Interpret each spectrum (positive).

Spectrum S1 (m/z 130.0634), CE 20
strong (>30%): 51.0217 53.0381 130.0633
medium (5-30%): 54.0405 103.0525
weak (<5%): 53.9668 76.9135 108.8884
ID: Composition C9H8N+; not identified further. RT = 259 s.
Peak formulas, by exact mass: 51.0217: C4H3+ | 53.0381: C4H5+ | 103.0525: C8H7+ | 130.0633: precursor

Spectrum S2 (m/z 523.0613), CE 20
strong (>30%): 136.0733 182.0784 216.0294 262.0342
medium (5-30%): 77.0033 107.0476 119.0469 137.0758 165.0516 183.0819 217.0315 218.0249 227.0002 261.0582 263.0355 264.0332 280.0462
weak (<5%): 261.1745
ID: Composition C18H23N2O12S2+; not identified further. Class: Carboxylic acids and derivatives. RT = 262 s.
Peak formulas, by exact mass: 107.0476: C7H7O+ | 119.0469: C8H7O+ | 136.0733: C8H10NO+ | 182.0784: C9H12NO3+

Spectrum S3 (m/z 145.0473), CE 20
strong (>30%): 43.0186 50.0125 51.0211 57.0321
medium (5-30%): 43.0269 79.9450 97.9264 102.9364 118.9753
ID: Composition C6H9O4+; not identified further. RT = 262 s.
Peak formulas, by exact mass: 43.0186: C2H3O+ | 51.0211: C4H3+ | 57.0321: C3H5O+

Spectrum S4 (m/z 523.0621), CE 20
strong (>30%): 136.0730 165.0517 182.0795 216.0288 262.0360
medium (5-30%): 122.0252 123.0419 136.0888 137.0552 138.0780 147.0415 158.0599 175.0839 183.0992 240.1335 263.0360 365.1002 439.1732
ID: Composition C18H23N2O12S2+; not identified further. Class: Carboxylic acids and derivatives. RT = 265 s.
Peak formulas, by exact mass: 122.0252: C3H8NO2S+ | 123.0419: C7H7O2+ | 137.0552: C3H9N2O4+ | 147.0415: C9H7O2+ | 158.0599: C10H8NO+ | 175.0839: C10H11N2O+ | 182.0795: C9H12NO3+ | 183.0992: C10H15O3+

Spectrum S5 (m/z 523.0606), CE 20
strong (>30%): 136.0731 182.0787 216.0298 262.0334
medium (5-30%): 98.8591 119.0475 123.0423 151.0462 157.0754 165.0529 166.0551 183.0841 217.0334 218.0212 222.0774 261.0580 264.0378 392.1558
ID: Composition C18H23N2O12S2+; not identified further. Class: Carboxylic acids and derivatives. RT = 266 s.
Peak formulas, by exact mass: 119.0475: C8H7O+ | 123.0423: C7H7O2+ | 157.0754: C10H9N2+ | 165.0529: C9H9O3+ | 182.0787: C9H12NO3+

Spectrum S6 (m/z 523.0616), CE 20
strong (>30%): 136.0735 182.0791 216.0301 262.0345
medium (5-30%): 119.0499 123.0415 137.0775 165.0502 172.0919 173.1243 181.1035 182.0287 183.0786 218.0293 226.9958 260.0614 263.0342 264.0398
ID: Composition C18H23N2O12S2+; not identified further. Class: Carboxylic acids and derivatives. RT = 267 s.
Peak formulas, by exact mass: 119.0499: C8H7O+ | 136.0735: C8H10NO+ | 181.1035: C11H17S+ | 182.0791: C9H12NO3+

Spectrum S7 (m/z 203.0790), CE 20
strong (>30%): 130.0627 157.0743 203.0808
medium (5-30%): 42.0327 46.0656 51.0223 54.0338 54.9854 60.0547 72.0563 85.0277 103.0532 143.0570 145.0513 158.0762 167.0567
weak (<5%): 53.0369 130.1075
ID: Composition C11H11N2O2+; not identified further. RT = 268 s.
Chance of each structure for C11H10N2O2 [M+H]+: 0.10 Imino-tryptophan, N=C(Cc1c[nH]c2ccccc12)C(=O)O | 0.90 none of these
Peak formulas, by exact mass: 42.0327: C2H4N+ | 51.0223: C4H3+ | 53.0369: C4H5+ | 54.0338: C3H4N+ | 85.0277: C4H5O2+ | 103.0532: C8H7+ | 130.0627: C9H8N+ | 157.0743: C10H9N2+ | 203.0808: precursor

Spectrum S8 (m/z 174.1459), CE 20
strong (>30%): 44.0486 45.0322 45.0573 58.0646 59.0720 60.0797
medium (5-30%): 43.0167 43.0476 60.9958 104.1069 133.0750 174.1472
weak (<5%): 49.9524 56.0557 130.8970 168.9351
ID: Composition C9H20NO2+; not identified further. RT = 274 s.
Peak formulas, by exact mass: 43.0167: C2H3O+ | 44.0486: C2H6N+ | 45.0322: C2H5O+ | 58.0646: C3H8N+ | 60.0797: C3H10N+ | 104.1069: C5H14NO+ | 174.1472: precursor

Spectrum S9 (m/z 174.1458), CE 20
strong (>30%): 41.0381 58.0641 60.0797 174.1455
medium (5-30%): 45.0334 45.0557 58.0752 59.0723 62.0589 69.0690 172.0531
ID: Composition C9H20NO2+; not identified further. RT = 274 s.
Peak formulas, by exact mass: 41.0381: C3H5+ | 45.0334: C2H5O+ | 58.0641: C3H8N+ | 60.0797: C3H10N+ | 62.0589: C2H8NO+ | 69.0690: C5H9+

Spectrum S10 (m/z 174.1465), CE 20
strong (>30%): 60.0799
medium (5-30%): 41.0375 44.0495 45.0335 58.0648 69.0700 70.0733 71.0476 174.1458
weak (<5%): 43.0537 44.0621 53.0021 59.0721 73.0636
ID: Composition C9H20NO2+; not identified further. RT = 274 s.
Peak formulas, by exact mass: 41.0375: C3H5+ | 43.0537: C3H7+ | 44.0495: C2H6N+ | 45.0335: C2H5O+ | 53.0021: C3HO+ | 58.0648: C3H8N+ | 60.0799: C3H10N+ | 69.0700: C5H9+ | 71.0476: C4H7O+ | 73.0636: C4H9O+

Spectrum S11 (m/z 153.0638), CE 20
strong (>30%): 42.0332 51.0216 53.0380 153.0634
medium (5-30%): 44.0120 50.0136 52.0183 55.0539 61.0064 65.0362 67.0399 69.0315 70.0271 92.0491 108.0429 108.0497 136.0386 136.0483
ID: [M+H]+ of C7H8N2O2: N1-Methyl-2-pyridone-5-carboxamide, Cn1cc(C(N)=O)ccc1=O. RT = 277 s.
Chance of each structure for C7H8N2O2 [M+H]+: 0.93 N1-Methyl-2-pyridone-5-carboxamide, Cn1cc(C(N)=O)ccc1=O | 0.07 none of these
Peak formulas, by exact mass: 42.0332: C2H4N+ | 44.0120: CH2NO+ | 51.0216: C4H3+ | 52.0183: C3H2N+ | 53.0380: C4H5+ | 55.0539: C4H7+ | 69.0315: C4H5O+ | 70.0271: C3H4NO+ | 92.0491: C6H6N+ | 108.0429: C6H6NO+ | 136.0386: C7H6NO2+ | 153.0634: precursor

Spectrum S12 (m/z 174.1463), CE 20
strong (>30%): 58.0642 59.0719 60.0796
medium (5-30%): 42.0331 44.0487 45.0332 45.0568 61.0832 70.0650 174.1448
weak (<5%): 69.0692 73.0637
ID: Composition C9H20NO2+; not identified further. Class: Carboxylic acids and derivatives. RT = 278 s.
Peak formulas, by exact mass: 42.0331: C2H4N+ | 44.0487: C2H6N+ | 45.0332: C2H5O+ | 58.0642: C3H8N+ | 60.0796: C3H10N+ | 69.0692: C5H9+ | 70.0650: C4H8N+ | 73.0637: C4H9O+

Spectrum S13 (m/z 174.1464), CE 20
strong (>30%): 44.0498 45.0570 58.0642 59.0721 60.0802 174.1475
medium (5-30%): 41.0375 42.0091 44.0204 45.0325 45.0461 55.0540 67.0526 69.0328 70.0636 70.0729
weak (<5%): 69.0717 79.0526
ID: Composition C9H20NO2+; not identified further. RT = 279 s.
Peak formulas, by exact mass: 41.0375: C3H5+ | 44.0498: C2H6N+ | 45.0325: C2H5O+ | 55.0540: C4H7+ | 58.0642: C3H8N+ | 60.0802: C3H10N+ | 67.0526: C5H7+ | 69.0328: C4H5O+ | 70.0636: C4H8N+ | 79.0526: C6H7+ | 174.1475: precursor

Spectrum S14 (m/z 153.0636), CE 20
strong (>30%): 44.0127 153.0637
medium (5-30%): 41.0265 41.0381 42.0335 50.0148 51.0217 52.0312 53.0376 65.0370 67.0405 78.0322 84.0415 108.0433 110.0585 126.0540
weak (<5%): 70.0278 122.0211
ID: [M+H]+ of C7H8N2O2: N1-Methyl-2-pyridone-5-carboxamide, Cn1cc(C(N)=O)ccc1=O. RT = 279 s.
Chance of each structure for C7H8N2O2 [M+H]+: 0.96 N1-Methyl-2-pyridone-5-carboxamide, Cn1cc(C(N)=O)ccc1=O | 0.04 none of these
Peak formulas, by exact mass: 41.0381: C3H5+ | 42.0335: C2H4N+ | 44.0127: CH2NO+ | 51.0217: C4H3+ | 53.0376: C4H5+ | 65.0370: C5H5+ | 70.0278: C3H4NO+ | 78.0322: C5H4N+ | 108.0433: C6H6NO+ | 110.0585: C6H8NO+ | 126.0540: C6H8NO2+ | 153.0637: precursor

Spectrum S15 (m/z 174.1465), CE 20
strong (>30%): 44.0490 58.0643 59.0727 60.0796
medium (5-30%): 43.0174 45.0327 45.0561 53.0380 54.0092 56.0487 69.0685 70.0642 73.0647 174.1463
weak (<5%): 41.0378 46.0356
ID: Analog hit: Valine betaine | CC(C)C(C(=O)[O-])[N+](C)(C)C | [M+H]+ | delta +14.0157 | +CH2. That gives C9H19NO2 ([M+H]+). Reads as one more CH2 (methylated form or homolog). The scaffold is a hypothesis. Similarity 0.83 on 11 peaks. RT = 279 s.
Peak formulas, by exact mass: 44.0490: C2H6N+ | 45.0327: C2H5O+ | 53.0380: C4H5+ | 56.0487: C3H6N+ | 58.0643: C3H8N+ | 60.0796: C3H10N+ | 69.0685: C5H9+ | 70.0642: C4H8N+ | 73.0647: C4H9O+ | 174.1463: precursor

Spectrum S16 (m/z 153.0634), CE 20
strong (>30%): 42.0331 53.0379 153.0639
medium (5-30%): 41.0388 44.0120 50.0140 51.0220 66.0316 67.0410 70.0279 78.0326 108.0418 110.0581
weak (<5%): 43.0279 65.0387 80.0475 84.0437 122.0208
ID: [M+H]+ of C7H8N2O2: N1-Methyl-2-pyridone-5-carboxamide, Cn1cc(C(N)=O)ccc1=O. Class: Pyridines and derivatives. RT = 280 s.
Chance of each structure for C7H8N2O2 [M+H]+: 0.96 N1-Methyl-2-pyridone-5-carboxamide, Cn1cc(C(N)=O)ccc1=O | 0.04 none of these
Peak formulas, by exact mass: 41.0388: C3H5+ | 42.0331: C2H4N+ | 44.0120: CH2NO+ | 51.0220: C4H3+ | 53.0379: C4H5+ | 65.0387: C5H5+ | 66.0316: C4H4N+ | 70.0279: C3H4NO+ | 78.0326: C5H4N+ | 80.0475: C5H6N+ | 84.0437: C4H6NO+ | 110.0581: C6H8NO+ | 153.0639: precursor

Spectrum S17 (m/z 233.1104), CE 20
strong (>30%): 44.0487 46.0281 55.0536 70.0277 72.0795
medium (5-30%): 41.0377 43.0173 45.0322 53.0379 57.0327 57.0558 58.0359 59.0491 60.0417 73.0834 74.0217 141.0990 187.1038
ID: Likely formula C9H16N2O5 ([M+H]+, ion C9H17N2O5+). RT = 282 s.
Peak formulas, by exact mass: 41.0377: C3H5+ | 43.0173: C2H3O+ | 44.0487: C2H6N+ | 45.0322: C2H5O+ | 46.0281: CH4NO+ | 53.0379: C4H5+ | 55.0536: C4H7+ | 57.0327: C3H5O+ | 59.0491: C3H7O+ | 70.0277: C3H4NO+ | 72.0795: C4H10N+ | 74.0217: C2H4NO2+

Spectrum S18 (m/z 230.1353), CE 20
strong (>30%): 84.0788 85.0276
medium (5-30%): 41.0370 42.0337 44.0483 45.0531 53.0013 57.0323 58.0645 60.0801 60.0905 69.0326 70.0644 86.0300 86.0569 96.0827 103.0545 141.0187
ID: Composition C11H20NO4+; not identified further. RT = 283 s.
Peak formulas, by exact mass: 41.0370: C3H5+ | 42.0337: C2H4N+ | 44.0483: C2H6N+ | 53.0013: C3HO+ | 57.0323: C3H5O+ | 58.0645: C3H8N+ | 60.0801: C3H10N+ | 69.0326: C4H5O+ | 70.0644: C4H8N+ | 84.0788: C5H10N+ | 85.0276: C4H5O2+ | 103.0545: C8H7+

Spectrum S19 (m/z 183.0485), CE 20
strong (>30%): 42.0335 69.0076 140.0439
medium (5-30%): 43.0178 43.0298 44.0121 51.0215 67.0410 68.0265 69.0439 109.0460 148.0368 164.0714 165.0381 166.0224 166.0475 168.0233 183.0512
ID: Composition C6H7N4O3+; not identified further. Class: Imidazopyrimidines. RT = 284 s.
Peak formulas, by exact mass: 42.0335: C2H4N+ | 43.0178: C2H3O+ | 44.0121: CH2NO+ | 51.0215: C4H3+ | 69.0076: C2HN2O+ | 69.0439: C3H5N2+ | 140.0439: C5H6N3O2+ | 165.0381: C6H5N4O2+ | 166.0224: C6H4N3O3+ | 183.0512: precursor

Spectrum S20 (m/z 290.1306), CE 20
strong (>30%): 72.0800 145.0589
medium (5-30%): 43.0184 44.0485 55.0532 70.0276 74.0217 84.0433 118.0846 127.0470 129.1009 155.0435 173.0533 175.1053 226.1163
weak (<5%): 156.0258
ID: Likely formula C11H19N3O6 ([M+H]+, ion C11H20N3O6+). RT = 284 s.
Chance of each structure for C11H19N3O6 [M+H]+: 0.09 Asp-Gly-Val, CC(C)C(NC(=O)CNC(=O)C(N)CC(=O)O)C(=O)O | 0.05 CC(C)C(NC(=O)CNC(=O)CC(N)C(=O)O)C(=O)O (in silico) | 0.86 none of these
Peak formulas, by exact mass: 43.0184: C2H3O+ | 44.0485: C2H6N+ | 55.0532: C4H7+ | 70.0276: C3H4NO+ | 72.0800: C4H10N+ | 74.0217: C2H4NO2+ | 84.0433: C4H6NO+ | 118.0846: C5H12NO2+ | 129.1009: C6H13N2O+ | 145.0589: C5H9N2O3+ | 155.0435: C6H7N2O3+ | 173.0533: C6H9N2O4+ | 175.1053: C7H15N2O3+ | 226.1163: C10H16N3O3+

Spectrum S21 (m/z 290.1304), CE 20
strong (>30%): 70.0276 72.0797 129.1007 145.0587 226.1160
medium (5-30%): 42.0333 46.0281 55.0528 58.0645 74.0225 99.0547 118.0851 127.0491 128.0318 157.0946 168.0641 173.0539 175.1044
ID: Likely formula C11H19N3O6 ([M+H]+, ion C11H20N3O6+). RT = 285 s.
Chance of each structure for C11H19N3O6 [M+H]+: 0.09 Asp-Gly-Val, CC(C)C(NC(=O)CNC(=O)C(N)CC(=O)O)C(=O)O | 0.05 CC(C)C(NC(=O)CNC(=O)CC(N)C(=O)O)C(=O)O (in silico) | 0.86 none of these
Peak formulas, by exact mass: 42.0333: C2H4N+ | 46.0281: CH4NO+ | 55.0528: C4H7+ | 58.0645: C3H8N+ | 70.0276: C3H4NO+ | 72.0797: C4H10N+ | 74.0225: C2H4NO2+ | 99.0547: C4H7N2O+ | 118.0851: C5H12NO2+ | 127.0491: C5H7N2O2+ | 128.0318: C5H6NO3+ | 129.1007: C6H13N2O+ | 145.0587: C5H9N2O3+ | 157.0946: C7H13N2O2+ | 168.0641: C8H10NO3+ | 173.0539: C6H9N2O4+ | 226.1160: C10H16N3O3+

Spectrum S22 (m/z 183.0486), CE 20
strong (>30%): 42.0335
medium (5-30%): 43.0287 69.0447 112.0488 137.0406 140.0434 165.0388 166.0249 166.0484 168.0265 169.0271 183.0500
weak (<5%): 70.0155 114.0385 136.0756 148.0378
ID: Composition C6H7N4O3+; not identified further. Class: Imidazopyrimidines. RT = 285 s.
Peak formulas, by exact mass: 42.0335: C2H4N+ | 69.0447: C3H5N2+ | 112.0488: C4H6N3O+ | 140.0434: C5H6N3O2+ | 165.0388: C6H5N4O2+ | 166.0249: C6H4N3O3+ | 183.0500: precursor

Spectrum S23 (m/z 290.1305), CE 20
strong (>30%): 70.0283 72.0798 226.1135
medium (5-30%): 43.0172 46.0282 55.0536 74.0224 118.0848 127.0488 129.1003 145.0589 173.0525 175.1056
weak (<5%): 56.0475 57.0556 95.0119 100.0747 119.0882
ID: Likely formula C11H19N3O6 ([M+H]+, ion C11H20N3O6+). RT = 285 s.
Chance of each structure for C11H19N3O6 [M+H]+: 0.09 Asp-Gly-Val, CC(C)C(NC(=O)CNC(=O)C(N)CC(=O)O)C(=O)O | 0.05 CC(C)C(NC(=O)CNC(=O)CC(N)C(=O)O)C(=O)O (in silico) | 0.86 none of these
Peak formulas, by exact mass: 43.0172: C2H3O+ | 46.0282: CH4NO+ | 55.0536: C4H7+ | 56.0475: C3H6N+ | 70.0283: C3H4NO+ | 72.0798: C4H10N+ | 74.0224: C2H4NO2+ | 95.0119: C5H3O2+ | 100.0747: C5H10NO+ | 118.0848: C5H12NO2+ | 127.0488: C5H7N2O2+ | 129.1003: C6H13N2O+ | 145.0589: C5H9N2O3+ | 175.1056: C7H15N2O3+

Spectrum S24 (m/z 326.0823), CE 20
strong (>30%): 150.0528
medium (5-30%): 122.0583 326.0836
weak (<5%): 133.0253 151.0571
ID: Likely formula C14H15NO8 ([M+H]+, ion C14H16NO8+). Class: Organooxygen compounds. RT = 285 s.
Peak formulas, by exact mass: 122.0583: C7H8NO+ | 150.0528: C8H8NO2+ | 326.0836: precursor

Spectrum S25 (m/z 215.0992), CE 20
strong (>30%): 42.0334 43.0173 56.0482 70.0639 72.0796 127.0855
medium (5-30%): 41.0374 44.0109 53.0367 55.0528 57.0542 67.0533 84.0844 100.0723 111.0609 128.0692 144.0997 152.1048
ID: Composition C9H15N2O4+; not identified further. Class: Carboxylic acids and derivatives. RT = 287 s.
Peak formulas, by exact mass: 41.0374: C3H5+ | 42.0334: C2H4N+ | 43.0173: C2H3O+ | 53.0367: C4H5+ | 55.0528: C4H7+ | 56.0482: C3H6N+ | 67.0533: C5H7+ | 70.0639: C4H8N+ | 72.0796: C4H10N+ | 127.0855: C6H11N2O+ | 128.0692: C6H10NO2+ | 144.0997: C7H14NO2+

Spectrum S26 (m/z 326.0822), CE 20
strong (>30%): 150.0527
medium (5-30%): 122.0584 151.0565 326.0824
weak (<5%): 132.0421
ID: Likely formula C14H15NO8 ([M+H]+, ion C14H16NO8+). Class: Organooxygen compounds. RT = 287 s.
Peak formulas, by exact mass: 122.0584: C7H8NO+ | 132.0421: C8H6NO+ | 150.0527: C8H8NO2+ | 326.0824: precursor

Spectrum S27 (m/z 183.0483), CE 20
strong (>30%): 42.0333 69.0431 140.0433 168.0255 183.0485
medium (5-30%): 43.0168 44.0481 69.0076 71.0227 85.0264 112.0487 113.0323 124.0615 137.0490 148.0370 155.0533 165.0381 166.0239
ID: Composition C6H7N4O3+; not identified further. Class: Imidazopyrimidines. RT = 287 s.
Peak formulas, by exact mass: 42.0333: C2H4N+ | 43.0168: C2H3O+ | 69.0076: C2HN2O+ | 69.0431: C3H5N2+ | 71.0227: C2H3N2O+ | 112.0487: C4H6N3O+ | 113.0323: C4H5N2O2+ | 140.0433: C5H6N3O2+ | 165.0381: C6H5N4O2+ | 166.0239: C6H4N3O3+ | 183.0485: precursor

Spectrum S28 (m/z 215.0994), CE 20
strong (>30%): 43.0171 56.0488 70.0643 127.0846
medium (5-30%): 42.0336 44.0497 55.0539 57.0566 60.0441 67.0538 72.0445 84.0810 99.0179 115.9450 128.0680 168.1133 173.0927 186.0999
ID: Composition C9H15N2O4+; not identified further. Class: Carboxylic acids and derivatives. RT = 287 s.
Peak formulas, by exact mass: 42.0336: C2H4N+ | 43.0171: C2H3O+ | 44.0497: C2H6N+ | 55.0539: C4H7+ | 56.0488: C3H6N+ | 60.0441: C2H6NO+ | 67.0538: C5H7+ | 70.0643: C4H8N+ | 72.0445: C3H6NO+ | 84.0810: C5H10N+ | 99.0179: C3H3N2O2+ | 127.0846: C6H11N2O+ | 173.0927: C7H13N2O3+

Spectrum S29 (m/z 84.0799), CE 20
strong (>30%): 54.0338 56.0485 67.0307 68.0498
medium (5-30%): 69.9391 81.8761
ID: Composition C5H10N+; not identified further. May be an in-source fragment. RT = 287 s.
Peak formulas, by exact mass: 54.0338: C3H4N+ | 56.0485: C3H6N+ | 68.0498: C4H6N+

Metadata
Species: Homo sapiens
Acquired on: Bruker TIMS tof MS
Preparation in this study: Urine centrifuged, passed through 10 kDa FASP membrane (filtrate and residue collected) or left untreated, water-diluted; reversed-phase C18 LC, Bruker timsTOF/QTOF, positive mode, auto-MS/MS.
Extract: FASP filtrate
Material: urine
Sample: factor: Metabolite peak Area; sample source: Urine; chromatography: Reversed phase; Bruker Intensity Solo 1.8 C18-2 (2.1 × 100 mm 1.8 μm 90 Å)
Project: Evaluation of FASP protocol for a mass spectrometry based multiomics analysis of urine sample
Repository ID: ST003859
